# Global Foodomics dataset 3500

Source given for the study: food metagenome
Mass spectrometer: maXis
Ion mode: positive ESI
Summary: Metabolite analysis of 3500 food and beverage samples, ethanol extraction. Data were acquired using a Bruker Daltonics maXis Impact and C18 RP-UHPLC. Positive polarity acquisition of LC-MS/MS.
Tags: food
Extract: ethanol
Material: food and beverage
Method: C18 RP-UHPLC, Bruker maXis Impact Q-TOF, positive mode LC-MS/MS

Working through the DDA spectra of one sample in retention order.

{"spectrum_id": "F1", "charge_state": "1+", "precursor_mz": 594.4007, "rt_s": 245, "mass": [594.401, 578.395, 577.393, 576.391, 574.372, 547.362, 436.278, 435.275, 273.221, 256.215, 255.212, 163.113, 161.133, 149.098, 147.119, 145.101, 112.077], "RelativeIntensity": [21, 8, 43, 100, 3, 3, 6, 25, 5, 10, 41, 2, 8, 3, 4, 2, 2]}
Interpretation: Ion C33H56NO8+, likely [M+H]+ of C33H55NO8; structure open. Class: Steroids and steroid derivatives. (p = 0.94).
Possible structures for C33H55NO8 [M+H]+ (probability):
CC1CNC2(OC3CC4C5CCC6CC(OC7OC(CO)C(O)C(O)C7O)CCC6(C)C5CCC4(C)C3C2C)C(O)C1 (in silico): 0.18
none of these: 0.82
Peak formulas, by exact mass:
161.133 C12H17+
255.212 C19H27+
273.221 C19H29O+
435.275 C25H39O6+
576.391 C33H54NO7+
594.401 C33H56NO8+ precursor

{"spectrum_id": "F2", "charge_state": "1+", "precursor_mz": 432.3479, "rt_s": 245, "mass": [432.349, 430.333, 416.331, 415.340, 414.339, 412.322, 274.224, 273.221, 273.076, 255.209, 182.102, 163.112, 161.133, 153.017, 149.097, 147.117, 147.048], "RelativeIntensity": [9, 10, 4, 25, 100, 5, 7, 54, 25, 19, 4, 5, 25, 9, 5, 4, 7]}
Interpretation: Ion C27H46NO3+, likely [M+H]+ of C27H45NO3; structure open. (p = 0.98).
Possible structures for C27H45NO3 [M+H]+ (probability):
CC1CNC2(OC3CC4C5CCC6CC(O)CCC6(C)C5CCC4(C)C3C2C)C(O)C1: 0.08
CC1CNC2C(C)C3C(CC4C5CCC6CC(O)CCC6(C)C5CCC43C)OC2(O)C1: 0.08
CC1CNC2(CC1O)OC1CC3C4CCC5CC(O)CCC5(C)C4CCC3(C)C1C2C: 0.03
none of these: 0.81
Peak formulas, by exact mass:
149.097 C10H13O+
161.133 C12H17+
163.112 C11H15O+
273.221 C19H29O+
414.339 C27H44NO2+
432.349 C27H46NO3+ precursor

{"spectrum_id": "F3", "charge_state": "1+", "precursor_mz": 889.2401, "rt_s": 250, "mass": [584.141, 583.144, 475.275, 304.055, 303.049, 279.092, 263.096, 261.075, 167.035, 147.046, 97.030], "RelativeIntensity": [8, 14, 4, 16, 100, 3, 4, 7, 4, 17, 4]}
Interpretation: The ion is C41H45O22+. (p = 0.99).
Peak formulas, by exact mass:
147.046 C9H7O2+
261.075 C14H13O5+
303.049 C15H11O7+
583.144 C29H27O13+
